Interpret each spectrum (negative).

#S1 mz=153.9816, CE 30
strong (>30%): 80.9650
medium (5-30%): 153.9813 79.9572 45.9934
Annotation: Ion C2H4NO5S-, likely [M-H]- of C2H5NO5S; structure open. Likely class: Organic sulfonic acids and derivatives. (p = 1.00). Retention 38 s.
Peak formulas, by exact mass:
  m/z 153.9813 C2H4NO5S- (precursor)
  m/z 80.9650 HO3S- (C2H3NO2 lost)
Possible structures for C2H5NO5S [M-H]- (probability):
  2-nitroethanesulfonic acid, O=[N+]([O-])CCS(=O)(=O)O (0.58)
  something else (0.42)

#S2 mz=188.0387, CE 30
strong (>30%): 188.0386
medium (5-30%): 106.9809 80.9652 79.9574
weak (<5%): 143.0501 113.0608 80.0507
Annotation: Composition C7H10NO3S-; not identified further. (p = 1.00). Retention 38 s.
Peak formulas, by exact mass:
  m/z 188.0386 C7H10NO3S- (precursor)
  m/z 113.0608 C6H9O2- (CHNOS lost)
  m/z 106.9809 C2H3O3S- (C5H7N lost)
  m/z 80.9652 HO3S- (C7H9N lost)
  m/z 80.0507 C5H6N- (C2H4O3S lost)

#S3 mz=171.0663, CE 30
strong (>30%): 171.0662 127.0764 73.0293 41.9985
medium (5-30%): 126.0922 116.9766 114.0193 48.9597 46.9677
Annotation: Ion C8H11O4-, likely [M-H]- of C8H12O4; structure open. (p = 0.96). Retention 7 s.
Peak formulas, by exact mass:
  m/z 171.0662 C8H11O4- (precursor)
  m/z 127.0764 C7H11O2- (CO2 lost)
  m/z 73.0293 C3H5O2- (C5H6O2 lost)

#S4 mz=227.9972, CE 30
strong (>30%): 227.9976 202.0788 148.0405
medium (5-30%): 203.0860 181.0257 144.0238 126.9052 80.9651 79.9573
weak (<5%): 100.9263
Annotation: Ion C8H6NO5S-, likely [M-H]- of C8H7NO5S; structure open. (p = 0.97). Retention 39 s.
Peak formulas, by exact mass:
  m/z 227.9976 C8H6NO5S- (precursor)
  m/z 148.0405 C8H6NO2- (SO3 lost)
  m/z 80.9651 HO3S- (C8H5NO2 lost)

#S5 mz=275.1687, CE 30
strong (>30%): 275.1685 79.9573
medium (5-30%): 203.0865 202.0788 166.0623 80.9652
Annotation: Composition C14H27O3S-; not identified further. This ion alone may not settle the call. (p = 0.98). Retention 37 s.
Peak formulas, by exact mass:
  m/z 275.1685 C14H27O3S- (precursor)
  m/z 80.9652 HO3S- (C14H26 lost)

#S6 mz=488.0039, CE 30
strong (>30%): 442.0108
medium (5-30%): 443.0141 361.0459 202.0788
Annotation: No annotation. Retention 38 s.

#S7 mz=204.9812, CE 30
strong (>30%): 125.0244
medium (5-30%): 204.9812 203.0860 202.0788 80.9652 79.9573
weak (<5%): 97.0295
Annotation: Ion C6H5O6S-, likely [M-H]- of C6H6O6S; structure open. Likely class: Organic sulfuric acids and derivatives. (p = 0.95). Retention 39 s.
Peak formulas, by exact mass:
  m/z 204.9812 C6H5O6S- (precursor)
  m/z 125.0244 C6H5O3- (SO3 lost)
  m/z 97.0295 C5H5O2- (CO4S lost)
  m/z 80.9652 HO3S- (C6H4O3 lost)
Possible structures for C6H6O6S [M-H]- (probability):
  Pyrogallol-2-O-sulfate, O=S(=O)(O)Oc1c(O)cccc1O (0.06)
  4-hydroxycatechol sulfate, O=S(=O)(O)Oc1cc(O)ccc1O (0.06)
  Pyrogallol-1-O-sulphate, O=S(=O)(O)Oc1cccc(O)c1O (0.04)
  (3,4-dihydroxyphenyl) hydrogen sulfate, O=S(=O)(O)Oc1ccc(O)c(O)c1 (in silico) (0.04)
  something else (0.80)

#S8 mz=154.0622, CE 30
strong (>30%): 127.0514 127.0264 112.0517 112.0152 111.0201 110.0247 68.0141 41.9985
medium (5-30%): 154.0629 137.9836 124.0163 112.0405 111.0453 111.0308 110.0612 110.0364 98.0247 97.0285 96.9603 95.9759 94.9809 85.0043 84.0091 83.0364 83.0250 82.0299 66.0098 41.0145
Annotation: Composition C6H8N3O2-; not identified further. (p = 1.00). Retention 24 s.
Peak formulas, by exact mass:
  m/z 154.0629 C6H8N3O2- (precursor)
  m/z 127.0514 C5H7N2O2- (HCN lost)
  m/z 112.0517 C4H6N3O- (C2H2O lost)
  m/z 112.0405 C5H6NO2- (CH2N2 lost)
  m/z 112.0152 C3H2N3O2- (C3H6 lost)
  m/z 111.0201 C4H3N2O2- (C2H5N lost)
  m/z 110.0364 C4H4N3O- (C2H4O lost)
  m/z 110.0247 C5H4NO2- (CH4N2 lost)
  m/z 98.0247 C4H4NO2- (C2H4N2 lost)
  m/z 85.0043 C2HN2O2- (C4H7N lost)
  m/z 84.0091 C3H2NO2- (C3H6N2 lost)
  m/z 83.0250 C3H3N2O- (C3H5NO lost)
  m/z 82.0299 C4H4NO- (C2H4N2O lost)
  m/z 68.0141 C3H2NO- (C3H6N2O lost)
  m/z 41.9985 CNO- (C5H8N2O lost)

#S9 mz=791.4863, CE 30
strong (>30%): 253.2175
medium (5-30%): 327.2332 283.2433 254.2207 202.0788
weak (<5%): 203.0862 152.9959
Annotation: Lipid: PG 16:1_22:6 (C44H73O10P, [M-H]-). Double-bond positions are not determined. Retention 39 s.
Peak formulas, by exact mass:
  m/z 327.2332 C22H31O2-
  m/z 283.2433 C21H31-
  m/z 253.2175 C16H29O2-
  m/z 152.9959 C3H6O5P-

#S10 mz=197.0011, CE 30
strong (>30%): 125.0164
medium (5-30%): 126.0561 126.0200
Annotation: Ion C9H6ClO3-, likely [M-H]- of C9H7ClO3; structure open. Likely class: Benzene and substituted derivatives. (p = 0.96). Retention 43 s.
Peak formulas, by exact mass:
  m/z 125.0164 C7H6Cl- (C2O3 lost)
Possible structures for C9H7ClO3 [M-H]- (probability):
  3-(4-chlorophenyl)-2-oxopropanoic acid, O=C(O)C(=O)Cc1ccc(Cl)cc1 (0.06)
  3-(3-chlorophenyl)-2-oxopropanoic acid, O=C(O)C(=O)Cc1cccc(Cl)c1 (0.04)
  something else (0.90)

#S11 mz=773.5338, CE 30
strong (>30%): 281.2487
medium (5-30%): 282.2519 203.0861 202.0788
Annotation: [M-H]- of PG 18:1_18:1, C42H79O10P (rule-based lipid annotation). Retention 41 s.
Peak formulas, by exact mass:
  m/z 281.2487 C18H33O2-

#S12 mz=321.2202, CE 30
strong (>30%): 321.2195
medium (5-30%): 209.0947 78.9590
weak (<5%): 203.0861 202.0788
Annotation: Ion C16H34O4P-, likely [M-H]- of C16H35O4P; structure open. Likely class: Organic phosphoric acids and derivatives. (p = 0.97). Retention 42 s.
Peak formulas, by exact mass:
  m/z 321.2195 C16H34O4P- (precursor)
  m/z 209.0947 C8H18O4P- (C8H16 lost)
  m/z 78.9590 O3P-
Possible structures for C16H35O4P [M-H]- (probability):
  Bis(2-ethylhexyl) phosphate, CCCCC(CC)COP(=O)(O)OCC(CC)CCCC (0.16)
  dioctyl hydrogen phosphate, CCCCCCCCOP(=O)(O)OCCCCCCCC (0.08)
  hexadecyl dihydrogen phosphate, CCCCCCCCCCCCCCCCOP(=O)(O)O (0.03)
  something else (0.73)

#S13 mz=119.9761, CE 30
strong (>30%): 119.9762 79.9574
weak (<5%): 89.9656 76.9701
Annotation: Ion C2H2NO3S-, likely [M-H]- of C2H3NO3S; structure open. (p = 0.99). Retention 36 s.
Peak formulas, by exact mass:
  m/z 119.9762 C2H2NO3S- (precursor)
  m/z 89.9656 CNO2S- (CH2O lost)
  m/z 76.9701 CHO2S- (HNCO lost)
Possible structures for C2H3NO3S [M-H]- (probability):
  cyanomethanesulfonic acid, N#CCS(=O)(=O)O (0.28)
  1H-azirine-2-sulfonic acid, O=S(=O)(O)C1=CN1 (0.03)
  something else (0.69)

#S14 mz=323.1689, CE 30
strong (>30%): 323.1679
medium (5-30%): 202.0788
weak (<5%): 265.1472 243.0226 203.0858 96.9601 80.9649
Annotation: No annotation. Retention 36 s.

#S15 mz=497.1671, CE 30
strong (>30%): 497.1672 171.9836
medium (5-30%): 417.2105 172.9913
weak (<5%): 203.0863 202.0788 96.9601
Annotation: Ion C24H33O7S2-, likely [M-H]- of C24H34O7S2; structure open. Likely class: Benzene and substituted derivatives. (p = 0.99). Retention 37 s.
Peak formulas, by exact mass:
  m/z 497.1672 C24H33O7S2- (precursor)
  m/z 417.2105 C24H33O4S- (SO3 lost)
  m/z 172.9913 C6H5O4S-
  m/z 171.9836 C6H4O4S-•
  m/z 96.9601 HO4S-
Possible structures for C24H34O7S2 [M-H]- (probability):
  4-dodecyl-2-(4-sulfophenoxy)benzenesulfonic acid, CCCCCCCCCCCCc1ccc(S(=O)(=O)O)c(Oc2ccc(S(=O)(=O)O)cc2)c1 (0.18)
  3-dodecyl-4-(4-sulfophenoxy)benzenesulfonic acid, CCCCCCCCCCCCc1cc(S(=O)(=O)O)ccc1Oc1ccc(S(=O)(=O)O)cc1 (0.05)
  5-dodecyl-2-(4-sulfophenoxy)benzenesulfonic acid, CCCCCCCCCCCCc1ccc(Oc2ccc(S(=O)(=O)O)cc2)c(S(=O)(=O)O)c1 (0.05)
  2-dodecyl-6-(4-sulfophenoxy)benzenesulfonic acid, CCCCCCCCCCCCc1cccc(Oc2ccc(S(=O)(=O)O)cc2)c1S(=O)(=O)O (0.05)
  something else (0.67)

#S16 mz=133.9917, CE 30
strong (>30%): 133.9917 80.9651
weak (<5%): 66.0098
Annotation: Ion C3H4NO3S-, likely [M-H]- of C3H5NO3S; structure open. (p = 0.92). Retention 42 s.
Peak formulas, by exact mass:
  m/z 133.9917 C3H4NO3S- (precursor)
  m/z 80.9651 HO3S- (C3H3N lost)
Possible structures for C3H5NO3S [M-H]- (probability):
  2-cyanoethanesulfonic acid, N#CCCS(=O)(=O)O (0.20)
  something else (0.80)

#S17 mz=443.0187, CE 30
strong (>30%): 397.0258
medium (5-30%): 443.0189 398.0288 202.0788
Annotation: No confident match or formula. Retention 40 s.

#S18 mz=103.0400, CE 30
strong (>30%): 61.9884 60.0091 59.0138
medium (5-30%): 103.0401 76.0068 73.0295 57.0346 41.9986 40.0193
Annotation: Composition C4H7O3-; not identified further. (p = 1.00). Retention 29 s.
Peak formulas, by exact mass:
  m/z 103.0401 C4H7O3- (precursor)
  m/z 73.0295 C3H5O2- (CH2O lost)
  m/z 59.0138 C2H3O2- (C2H4O lost)
  m/z 57.0346 C3H5O- (CH2O2 lost)

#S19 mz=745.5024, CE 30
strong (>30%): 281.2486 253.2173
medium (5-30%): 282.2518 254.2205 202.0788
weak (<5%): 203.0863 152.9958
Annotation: Head-group and chain ions give phosphatidylglycerol (or its isomer BMP): PG 16:1_18:1, C40H75O10P, [M-H]-. Chain lengths come from the fragments; sn-positions and double-bond positions are open. Retention 40 s.
Peak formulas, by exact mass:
  m/z 281.2486 C18H33O2-
  m/z 253.2173 C16H29O2-
  m/z 152.9958 C3H6O5P-

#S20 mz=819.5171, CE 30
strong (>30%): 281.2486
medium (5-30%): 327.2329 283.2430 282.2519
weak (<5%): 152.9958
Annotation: Level 3: PG 18:1_22:6 | C46H77O10P | [M-H]-. Retention 38 s.
Peak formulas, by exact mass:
  m/z 327.2329 C22H31O2-
  m/z 283.2430 C21H31-
  m/z 281.2486 C18H33O2-
  m/z 152.9958 C3H6O5P-

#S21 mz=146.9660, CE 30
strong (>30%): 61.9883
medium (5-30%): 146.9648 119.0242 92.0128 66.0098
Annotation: Unknown. Retention 24 s.

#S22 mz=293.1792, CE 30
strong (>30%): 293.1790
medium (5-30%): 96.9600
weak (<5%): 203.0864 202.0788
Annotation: Ion C14H29O4S-, likely [M-H]- of C14H30O4S; structure open. Likely class: Organic sulfuric acids and derivatives. (p = 0.99). Retention 35 s.
Peak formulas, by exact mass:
  m/z 293.1790 C14H29O4S- (precursor)
  m/z 96.9600 HO4S- (C14H28 lost)
Possible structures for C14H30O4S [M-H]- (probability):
  Myristyl sulfate, CCCCCCCCCCCCCCOS(=O)(=O)O (0.34)
  sodium-tetradecyl-sulfate, CCCCC(CC)CCC(CC(C)C)OS(=O)(=O)O (0.08)
  something else (0.58)

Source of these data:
Instrument: Thermo Orbitrap Exploris 120
Preparation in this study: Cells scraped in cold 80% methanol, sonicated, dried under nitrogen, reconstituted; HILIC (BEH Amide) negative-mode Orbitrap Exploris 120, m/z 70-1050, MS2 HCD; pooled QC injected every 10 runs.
Run details: run type: pooled QC; material: Tumor cells; chromatography: HILIC; ACQUITY UPLC BEH Amide (150 x 2.1 mm, 1.7 μm)
Title: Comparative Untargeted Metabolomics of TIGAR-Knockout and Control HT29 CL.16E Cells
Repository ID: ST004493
